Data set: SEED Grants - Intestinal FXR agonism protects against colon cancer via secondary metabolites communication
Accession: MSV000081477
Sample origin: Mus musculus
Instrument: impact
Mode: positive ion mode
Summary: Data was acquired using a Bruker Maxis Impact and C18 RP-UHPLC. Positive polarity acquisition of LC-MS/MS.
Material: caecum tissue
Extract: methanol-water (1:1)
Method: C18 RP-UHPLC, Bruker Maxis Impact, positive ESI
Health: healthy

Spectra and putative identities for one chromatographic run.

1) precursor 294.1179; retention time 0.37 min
- s [>30%]: 138.0553 [C7H8NO2+] 144.0654 [C6H10NO3+]
- m [5-30%]: 126.0551 [C6H8NO2+] 96.0453 [C5H6NO+] 139.0573 109.0283 [C6H5O2+] 98.0609 [C5H8NO+] 97.0307 145.0684
- w [<5%]: 84.0455 230.1393
Call: Ion C11H20NO8+, likely [M+H]+ of C11H19NO8; structure open.
Chance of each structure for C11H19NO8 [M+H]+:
  N-Acetylmuramic Acid, CC(=O)NC1C(O)OC(CO)C(O)C1OC(C)C(=O)O, p=0.49
  none of these, p=0.51

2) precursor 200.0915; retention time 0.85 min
- s [>30%]: 136.0757 [C8H10NO+ (CH2O2 + H2O lost)]
- m [5-30%]: 154.0878 182.0800 108.0803 [C7H10N+ (C2H4O4 lost)] 137.0770 183.0800 109.0855 110.0968 [C7H12N+ (C2H2O4 lost)] 91.0552 [C7H7+] 147.9746
- w [<5%]: 164.0329 132.9738 94.0664 118.0735
Call: Ion formula C9H14NO4+; adduct and structure open. This ion alone may not settle the call.

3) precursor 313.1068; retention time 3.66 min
- s [>30%]: 249.0916 [C17H13O2+ (CH2O2 + H2O lost)] 267.1014 [C17H15O3+ (CH2O2 lost)] 225.0905 [C15H13O2+ (C3H4O3 lost)] 207.0817 221.0965 [C16H13O+ (C2H4O4 lost)] 277.0847 [C18H13O3+ (2 H2O lost)] 295.0966 [C18H15O4+ (H2O lost)] 231.0782 107.0496 [C7H7O+]
- m [5-30%]: 250.0926 197.0964 [C14H13O+] 268.1037 173.0597 [C11H9O2+] 145.0647 [C10H9O+]
Call: Ion C18H17O5+, likely [M+H]+ of C18H16O5; structure open.

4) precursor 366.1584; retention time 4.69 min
- s [>30%]: 182.0495 [C6H8N5S+] 250.1123 [C11H16N5S+]
- m [5-30%]: 194.0496 [C7H8N5S+] 183.0518
Call: Ion C16H24N5O3S+, likely [M+H]+ of C16H23N5O3S; structure open. Class: Purine nucleosides.
Chance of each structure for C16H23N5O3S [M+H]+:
  CSc1nc(NCC=C(C)C)c2ncn(C3CC(O)C(CO)O3)c2n1 (in silico), p=0.19
  none of these, p=0.81

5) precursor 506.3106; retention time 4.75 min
- s [>30%]: 488.2996 [C28H42NO6+ (H2O lost)] 506.3097 [C28H44NO7+ precursor]
- m [5-30%]: 489.3002 470.2907 [C28H40NO5+ (2 H2O lost)] 471.2944 164.0712 [C9H10NO2+] 206.1177 [C12H16NO2+] 490.3027 211.1465 325.2128 173.1300 285.1878
- w [<5%]: 128.0666 424.2835 [C27H38NO3+ (CH6O4 lost)]
Call: Ion formula C28H44NO7+; adduct and structure open.

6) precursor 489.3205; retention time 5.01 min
- s [>30%]: 175.1476 [C13H19+] 187.1472 [C14H19+] 173.1336 191.1422 [C13H19O+] 161.1320 [C12H17+] 159.1164 [C12H15+] 147.1158 [C11H15+] 121.1008 [C9H13+] 193.1578 [C13H21O+] 145.1021 [C11H13+] 119.0853 [C9H11+]
- m [5-30%]: 407.2914 425.3056 [C28H41O3+ (CH2O2 + H2O lost)] 133.1019 [C10H13+]
Call: Ion C29H45O6+, likely [M+H]+ of C29H44O6; structure open.
Chance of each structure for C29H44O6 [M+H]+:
  CC1(C)CCC2(C(=O)O)CCC3=C(CCC4C3(C)CCC3C4(C)CC(O)C(O)C3(C)C(=O)O)C2C1, p=0.16
  none of these, p=0.84

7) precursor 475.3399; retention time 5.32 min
- s [>30%]: 187.1479 [C14H19+] 159.1165 [C12H15+] 175.1464 233.1519 201.1630 [C15H21+] 173.1318 [C13H17+] 161.1325 [C12H17+] 119.0848 [C9H11+] 189.1622 205.1568 145.1032 133.1011 [C10H13+] 191.1428 [C13H19O+]
- m [5-30%]: 393.3140 [C28H41O+ (CH6O4 lost)]
Call: Ion C29H47O5+, likely [M+H]+ of C29H46O5; structure open.

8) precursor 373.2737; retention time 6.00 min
- s [>30%]: 119.0492 [C8H7O+] 337.2494 355.2595
- m [5-30%]: 213.1638 [C16H21+] 199.1481 [C15H19+] 175.1456 135.1164 [C10H15+] 133.1016 [C10H13+] 357.2859 159.1162 [C12H15+] 161.1279 171.1151 145.1017 [C11H13+] 147.1179
Call: Ion formula C24H37O3+; adduct and structure open.
Chance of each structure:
  cholic acid, CC(CCC(=O)O)C1CCC2C3C(O)CC4CC(O)CCC4(C)C3CC(O)C12C as [M+H-2H2O]+, p=0.07
  3a,7k-chenodeoxy-cholic-acid, CC(CCC(=O)O)C1CCC2C3C(=O)CC4CC(O)CCC4(C)C3CCC12C as [M+H-H2O]+, p=0.04
  none of these, p=0.89

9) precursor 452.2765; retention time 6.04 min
- s [>30%]: 311.2569 [C19H35O3+]
- m [5-30%]: 280.2621 [C18H34NO+] 312.2604
- w [<5%]: 237.2197
Call: LPE 16:1, C21H42NO7P, [M+H]+; lysophosphatidylethanolamine by its class-specific fragments.

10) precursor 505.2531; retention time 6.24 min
- s [>30%]: 311.2585 [C19H35O3+] 195.0039 505.2532 [C22H43NaO9P+ precursor] 176.9923 [C3H7NaO5P+]
- m [5-30%]: 312.2643 413.2007 269.0420 487.2406 97.1033 241.1306 177.1658 219.2075 400.1752 135.1138
Call: Lipid LPG 16:1 (C22H43O9P, [M+Na]+); chains and positions are not fixed.

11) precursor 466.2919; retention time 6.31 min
- s [>30%]: 325.2743 [C20H37O3+] 326.2773
- m [5-30%]: 294.2787 [C19H36NO+] 173.1332 [C13H17+] 187.1526 198.0526 [C5H13NO5P+] 233.1556 161.0940 219.1355 137.0582 163.1482 [C12H19+] 131.0874 295.2867 160.0665
Call: Fragments are those of a lysophosphatidylethanolamine. Mass fits LPE 17:1, C22H44NO7P, as [M+H]+.

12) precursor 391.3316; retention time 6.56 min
- s [>30%]: 391.3319 [C24H43N2O2+ precursor] 331.3099 [C22H39N2+ (C2H4O2 lost)] 373.3209 [C24H41N2O+ (H2O lost)] 332.3134
- m [5-30%]: 374.3227 345.3222
Call: Ion formula C24H43N2O2+; adduct and structure open.

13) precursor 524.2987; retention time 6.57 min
- s [>30%]: 339.2899 [C21H39O3+]
- m [5-30%]: 463.2204 340.2944 98.9856 265.2521 [C18H33O+] 173.0185 155.0100 [C3H8O5P+] 106.0488 [C3H8NO3+] 151.1500 352.2778 475.2082 167.9770
- w [<5%]: 121.0997 107.0933
Call: Ion formula C24H47NO9P+; adduct and structure open.

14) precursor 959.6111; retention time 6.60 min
- s [>30%]: 339.2890 [C21H39O3+] 480.3052
- m [5-30%]: 462.2946 340.2921 502.2870 481.3071 308.2930 459.2492 463.2986 419.2519 [C16H40N2O8P+]
Call: Ion formula C46H93N2O14P2+; adduct and structure open.

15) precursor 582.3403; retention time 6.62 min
- s [>30%]: 172.0967 [C8H14NO3+] 154.0867 [C8H12NO2+] 313.2748 [C19H37O3+] 112.0760 [C6H10NO+]
- m [5-30%]: 314.2762 190.1076 [C8H16NO4+] 156.0936
- w [<5%]: 173.1002
Call: Ion C27H53NO10P+, likely [M+H]+ of C27H52NO10P; structure open. Class: Glycerophospholipids.
Chance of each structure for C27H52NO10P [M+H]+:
  CCCCCCCCCCCCCCCC(=O)OCC(O)COP(=O)(O)OCC(NC(=O)CCCC)C(=O)O, p=0.13
  none of these, p=0.87

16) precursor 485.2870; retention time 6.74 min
- s [>30%]: 313.2734 [C19H37O3+]
- m [5-30%]: 314.2762 155.0104 [C3H8O5P+] 98.9849
- w [<5%]: 173.0206 [C3H10O6P+]
Call: C22H45O9P, seen as [M+H]+: LPG 16:0. Branching and the place of the chain on the backbone are not determined.

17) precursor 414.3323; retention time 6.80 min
- s [>30%]: 159.0758 [C6H11N2O3+] 113.0721
- m [5-30%]: 119.0850 [C9H11+] 256.2638 [C16H34NO+] 121.0644 [C8H9O+] 95.0863 [C7H11+] 109.0990 147.1198 239.2399 397.2932 412.3260 399.3556 285.1384 85.1031
Call: Ion C22H44N3O4+, likely [M+H]+ of C22H43N3O4; structure open.
Chance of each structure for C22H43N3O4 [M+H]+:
  Citrulline-C16:0, CCCCCCCCCCCCCCCC(=O)NC(CCCNC(N)=O)C(=O)O (in silico), p=0.09
  none of these, p=0.91

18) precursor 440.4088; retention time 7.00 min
- s [>30%]: 340.3203 [C21H42NO2+] 283.2621 [C18H35O2+]
- m [5-30%]: 440.4098 [C27H54NO3+ precursor] 341.3212 284.2666 102.0916 [C5H12NO+] 300.2905 [C18H38NO2+]
- w [<5%]: 166.0483
Call: Ion C27H54NO3+, likely [M+H]+ of C27H53NO3; structure open.
Chance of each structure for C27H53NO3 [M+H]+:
  CCCCCCCCCCCCCCCC(=O)OCCN1C(C)(C)CC(O)CC1(C)C (in silico), p=0.21
  none of these, p=0.79

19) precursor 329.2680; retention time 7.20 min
- s [>30%]: 121.1016 [C9H13+] 135.1162 [C10H15+] 95.0861 [C7H11+] 219.2088 237.2193 107.0870 93.0702 [C7H9+]
- m [5-30%]: 149.1331 [C11H17+] 311.2597 137.1332 [C10H17+] 163.1506 105.0714 109.1038 97.0647 [C6H9O+]
Call: Ion C19H37O4+, likely [M+H]+ of C19H36O4; structure open.

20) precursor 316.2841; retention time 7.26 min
- s [>30%]: 141.1273 [C9H17O+] 123.1161 [C9H15+] 95.0868 107.0855 [C8H11+] 81.0722 133.1001 245.2273 [C18H29+ (H9NO3 lost)] 109.1040 235.2413 [C17H31+ (CH7NO3 lost)] 253.2506
- m [5-30%]: 161.1323 [C12H17+] 121.1015 [C9H13+] 263.2344 147.1185
Call: Ion formula C18H38NO3+; adduct and structure open. This ion alone may not settle the call.

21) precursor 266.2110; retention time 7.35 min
- s [>30%]: 112.0396 [C5H6NO2+] 98.0243 [C4H4NO2+] 140.0699 [C7H10NO2+]
- m [5-30%]: 126.0547 [C6H8NO2+] 154.0858 [C8H12NO2+] 168.1017 [C9H14NO2+ (C7H14 lost)] 182.1185 196.1325 [C11H18NO2+ (C5H10 lost)] 210.1492 [C12H20NO2+ (C4H8 lost)] 141.0725 224.1647 [C13H22NO2+ (C3H6 lost)]
- w [<5%]: 93.0709 99.0293
Call: Ion formula C16H28NO2+; adduct and structure open.

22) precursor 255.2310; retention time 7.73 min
- s [>30%]: 107.0859 [C8H11+] 135.1172 [C10H15+] 121.1012 [C9H13+] 93.0705 [C7H9+] 95.0856 [C7H11+] 149.1328 97.0689 109.1011 [C8H13+]
- m [5-30%]: 102.0915 111.0819 88.0775 116.1078 81.0697 [C6H9+] 91.0558
Call: Ion formula C16H31O2+; adduct and structure open.

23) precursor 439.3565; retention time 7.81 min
- s [>30%]: 203.1791 [C15H23+] 189.1633 [C14H21+] 191.1792 [C14H23+]
- m [5-30%]: 201.1633 [C15H21+] 135.1163 [C10H15+] 147.1165 [C11H15+] 121.1007 [C9H13+] 204.1840 205.1945 [C15H25+] 133.1010 [C10H13+] 119.0867 149.1324 [C11H17+] 161.1327 [C12H17+] 175.1470
Call: Ion formula C30H47O2+; adduct and structure open. Class: Prenol lipids.

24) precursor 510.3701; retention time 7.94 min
- s [>30%]: 369.3519 [C27H45+] 142.0267 [C2H9NO4P+] 161.1318 [C12H17+] 147.1163 [C11H15+]
- m [5-30%]: 215.1802 [C16H23+] 370.3567 259.2427 [C19H31+] 243.2089 135.1155 109.1001 149.1324 [C11H17+] 201.1609 203.1768 107.0855 [C8H11+]
Call: C29H52NO4P, [M+H]+: C12CC=C3CC(OP(=O)(O)OCCN)CCC3(C)C1CCC1(C)C(C(C)CCCC(C)C)CCC21 or an isomer (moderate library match).

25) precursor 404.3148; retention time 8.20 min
- s [>30%]: 120.0811 [C8H10N+]
- m [5-30%]: 166.0858 [C9H12NO2+] 121.0842 131.0479
- w [<5%]: 103.0538 [C8H7+]
Call: Neutral formula C25H41NO3 ([M+H]+); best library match Phe-C16:0, SMILES CCCCCCCCCCCCCCCC(=O)NC(Cc1ccccc1)C(=O)O. Could also be FA 16:0 amide of phenylalanine.

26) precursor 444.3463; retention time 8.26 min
- s [>30%]: 151.0748 [C9H11O2+] 191.1062 [C12H15O2+]
- m [5-30%]: 177.0911 [C11H13O2+] 165.0919 205.1227 [C13H17O2+] 442.3310 132.1019 400.3312 152.0818 189.1241 145.1006 [C11H13+] 150.0682 428.3231 187.1132
Call: Ion formula C28H46NO3+; adduct and structure open.

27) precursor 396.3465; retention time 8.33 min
- s [>30%]: 132.1014 [C6H14NO2+] 86.0982
- m [5-30%]: 109.1024 135.1168 [C10H15+] 93.0712 121.1005 [C9H13+] 265.2485 95.0873 107.0857 [C8H11+] 97.1025 133.1094 87.1015
- w [<5%]: 174.9883
Call: FA 18:1 amide of leucine, C24H45NO3, [M+H]+ (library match).

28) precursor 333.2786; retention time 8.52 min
- s [>30%]: 133.1018 [C10H13+] 95.0886 121.1022 147.1177 [C11H15+] 159.1178 [C12H15+] 145.1018 [C11H13+] 91.0545 [C7H7+] 119.0857 [C9H11+] 171.1164 [C13H15+]
- m [5-30%]: 93.0714 135.1169 [C10H15+] 174.1359 81.0696 [C6H9+] 175.1483 [C13H19+]
Call: Ion formula C22H37O2+; adduct and structure open.
Chance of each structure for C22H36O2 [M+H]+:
  Ganaxolone, CC(=O)C1CCC2C3CCC4CC(C)(O)CCC4(C)C3CCC12C, p=0.22
  none of these, p=0.78

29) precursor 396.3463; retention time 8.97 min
- s [>30%]: 140.0712 [C7H10NO2+] 396.3470 [C24H46NO3+ precursor] 128.0710 [C6H10NO2+]
- m [5-30%]: 378.3372 [C24H44NO2+ (H2O lost)] 268.3009 [C18H38N+] 110.0624 141.0742 318.3143 [C22H40N+ (C2H6O3 lost)] 379.3388 98.0623 122.0614 112.0773
- w [<5%]: 154.0833 108.0827
Call: Ion formula C24H46NO3+; adduct and structure open.

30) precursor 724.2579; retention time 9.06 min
- s [>30%]: 683.2318 [C31H34F2N8O6P+ (C2H3N lost)] 685.2301 684.2366
- m [5-30%]: 686.2347 667.2034
Call: Precursor ion composition C33H37F2N9O6P+; no structure assigned.

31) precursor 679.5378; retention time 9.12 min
- s [>30%]: 538.5171 [C34H68NO3+] 539.5209
- m [5-30%]: 312.2874 294.2794 [C19H36NO+] 540.5182 520.5067 [C34H66NO2+]
- w [<5%]: 313.2939 270.2787 [C17H36NO+]
Call: Ion C36H76N2O7P+, likely [M+H]+ of C36H75N2O7P; structure open.

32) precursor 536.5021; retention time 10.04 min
- s [>30%]: 264.2682 [C18H34N+] 262.2531 [C18H32N+]
- m [5-30%]: 263.2563 265.2708 252.2675 [C17H34N+] 282.2786 [C18H36NO+] 471.3441 280.2637 [C18H34NO+] 121.0999 95.0854 [C7H11+] 119.0072 283.2776 281.2647 82.0661 [C5H8N+]
Call: Lipid: Cer 34:2;O2 (C34H65NO3, [M+H]+).
